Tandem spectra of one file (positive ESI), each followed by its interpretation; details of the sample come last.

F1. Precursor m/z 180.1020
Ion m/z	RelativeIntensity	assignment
95.049	6	C6H7O+ (loss of C4H7NO)
134.096	100	C9H12N+ (loss of CH2O2)
135.100	7
139.039	6
180.102	24	C10H14NO2+ (precursor)
-> The ion is C10H14NO2+. May be an in-source fragment. Retention 264 s.

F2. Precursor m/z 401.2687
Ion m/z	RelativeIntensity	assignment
81.070	72	C6H9+
83.049	46	C5H7O+
93.070	61	C7H9+
95.086	92	C7H11+
105.070	50	C8H9+
107.086	78	C8H11+
109.101	58	C8H13+
119.086	56	C9H11+
121.101	72	C9H13+
123.080	24	C8H11O+
133.101	55	C10H13+
135.117	48	C10H15+
137.096	23
145.101	43	C11H13+
147.117	50	C11H15+
157.101	38	C12H13+
159.117	47	C12H15+
161.133	36	C12H17+
171.117	34	C13H15+
173.132	29	C13H17+
199.148	29	C15H19+
201.164	29
213.164	94	C16H21+ (loss of C9H16O4)
261.147	38
365.247	47
383.183	49
383.258	69
401.269	100	C25H37O4+ (precursor)
-> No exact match. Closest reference: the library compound, COC(=O)C1(C)CCC2(C)CCC3(C)C(=C2C1)CC(=O)C1C2(C)CCC(O)C(C)(C)C2CCC13C ([M+H]+ 485.3625), shifted by -84.0939 (-C6H12). (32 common, 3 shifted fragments) Formula C25H36O4, [M+H]+. The formula is firmer than the structure. Retention 265 s.

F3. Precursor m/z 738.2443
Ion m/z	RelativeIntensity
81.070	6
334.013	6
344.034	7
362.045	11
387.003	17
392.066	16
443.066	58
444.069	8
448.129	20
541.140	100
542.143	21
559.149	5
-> Unknown. Retention 265 s.

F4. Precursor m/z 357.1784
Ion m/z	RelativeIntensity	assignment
196.094	100	C8H15NNaO3+ (loss of C10H11NO)
197.098	5
202.084	12	C10H13NNaO2+ (loss of C8H13NO2)
357.178	21	C18H26N2NaO4+ (precursor)
-> Ion C18H26N2NaO4+, likely [M+Na]+ of C18H26N2O4; structure open. Retention 265 s.
Chance of each structure for C18H26N2O4 [M+Na]+: Simplicilliumtide H, CCC(C)C(NC(C)=O)C(=O)N(C)C(Cc1ccccc1)C(=O)O (0.28); CC(=O)NC(CC(C)C)C(=O)N(C)C(Cc1ccccc1)C(=O)O (in silico) (0.10); CC(NC(=O)C(C)(C)C)C(=O)N(C)C(Cc1ccccc1)C(=O)O (0.06); something else (0.56)

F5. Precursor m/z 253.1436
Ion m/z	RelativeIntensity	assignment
81.070	3	C6H9+ (loss of C8H12O4)
95.086	5	C7H11+ (loss of C7H10O4)
105.070	3	C8H9+ (loss of C6H12O4)
107.086	3	C8H11+ (loss of C6H10O4)
119.086	4	C9H11+ (loss of C5H10O4)
123.081	4	C8H11O+ (loss of C6H10O3)
137.096	3	C9H13O+ (loss of C5H8O3)
139.039	6	C7H7O3+ (loss of C7H14O)
139.075	3	C8H11O2+ (loss of C6H10O2)
147.117	4	C11H15+ (loss of C3H6O4)
149.096	4	C10H13O+ (loss of C4H8O3)
165.091	5	C10H13O2+ (loss of C4H8O2)
175.112	5	C12H15O+ (loss of C2H6O3)
177.088	5
181.086	11	C10H13O3+ (loss of C4H8O)
189.128	4	C13H17O+ (loss of CH2O2 + H2O)
193.086	4	C11H13O3+ (loss of C3H8O)
193.121	6
207.138	5	C13H19O2+ (loss of CH2O2)
209.116	4	C12H17O3+ (loss of C2H4O)
212.972	4
217.122	5	C14H17O2+ (loss of 2 H2O)
222.125	4	C13H18O3+•
223.133	4	C13H19O3+ (loss of CH2O)
226.951	6
230.982	3
235.133	18	C14H19O3+ (loss of H2O)
253.143	100	C14H21O4+ (precursor)
-> Ion C14H21O4+, likely [M+H]+ of C14H20O4; structure open. Retention 265 s.
Chance of each structure for C14H20O4 [M+H]+: CCC(C=C(C)c1cc(OC)c(C)c(=O)o1)CO (0.44); Marinopyrone B, CCC(C=Cc1oc(=O)c(C)c(OC)c1C)CO (0.04); something else (0.52)

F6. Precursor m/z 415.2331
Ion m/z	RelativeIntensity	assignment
58.065	100	C3H8N+
86.096	7	C5H12N+
115.087	6	C5H11N2O+
132.081	10	C9H10N+
171.149	24	C9H19N2O+
189.102	14	C11H13N2O+
199.144	17	C10H19N2O2+
210.160	6	C11H20N3O+
217.097	15	C12H13N2O2+ (loss of C10H18N2O2)
238.155	16	C12H20N3O2+ (loss of C10H11NO2)
243.136	7
256.181	20	C16H22N3+ (loss of C6H9NO4)
261.146	21
302.150	18	C16H20N3O3+ (loss of C6H11NO)
312.171	53	C18H22N3O2+ (loss of C4H9NO2)
313.174	7
314.048	16
330.181	13	C18H24N3O3+ (loss of C4H7NO)
358.212	11	C20H28N3O3+ (loss of C2H3NO)
-> C22H30N4O4, [M+H]+: Tentoxin or an isomer (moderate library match). CC(C)CC1NC(=O)C(C)N(C)C(=O)CNC(=O)C(=Cc2ccccc2)N(C)C1=O. Retention 266 s.

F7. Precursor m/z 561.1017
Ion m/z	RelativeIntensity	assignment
175.075	7	C11H11O2+
191.070	16	C11H11O3+
203.070	9	C12H11O3+
217.050	10	C12H9O4+
219.065	18	C12H11O4+
243.065	8	C14H11O4+
244.073	12	C14H12O4+•
247.060	7	C13H11O5+
273.039	29	C14H9O6+
273.075	10	C15H13O5+
285.039	33	C15H9O6+
289.070	9	C15H13O6+
297.040	7	C16H9O6+
325.034	31	C17H9O7+
339.050	10	C18H11O7+
448.127	7
453.097	16	C27H17O7+ (loss of C2H4O5)
469.092	28	C27H17O8+ (loss of C2H4O4)
497.087	25	C28H17O9+ (loss of CH2O2 + H2O)
499.102	9	C28H19O9+ (loss of CH2O3)
500.070	9
503.225	15
515.097	79	C28H19O10+ (loss of CH2O2)
516.100	13
525.080	15	C29H17O10+ (loss of 2 H2O)
542.312	6
543.090	21
561.103	100	C29H21O12+ (precursor)
-> Ion C29H21O12+, likely [M+H]+ of C29H20O12; structure open. Retention 266 s.
Chance of each structure for C29H20O12 [M+H]+: Alternarlactone B, COc1cc(O)c2c(c1)C1=CC(=O)C3(O)Oc4c(O)cc5oc(=O)c6c(O)cc(OC)cc6c5c4C3C1(C)OC2=O (0.11); Verrulactone E, COc1cc(O)c2c(c1)C1=CC(=O)C3(O)c4c(OC)cc(O)c5c(=O)oc6cc(O)c(O)c(c6c45)C3C1(C)OC2=O (0.05); something else (0.84)

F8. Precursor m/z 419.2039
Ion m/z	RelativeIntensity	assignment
81.070	4	C6H9+
93.070	4	C7H9+
95.086	5	C7H11+
125.021	5	C4H6NaO3+
273.076	5
285.076	7
303.086	5
317.172	38	C17H26NaO4+ (loss of C4H6O3)
318.176	4
362.105	8
363.113	14
383.183	20
401.193	100	C21H30NaO6+ (loss of H2O)
402.196	15
-> Ion C21H32NaO7+, likely [M+Na]+ of C21H32O7; structure open. Retention 266 s.

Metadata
Mass spectrometer: Q Exactive
Method: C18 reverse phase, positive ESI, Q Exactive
Run type: pooled QC
Project: Chemical and Genetic Fungal Diversity
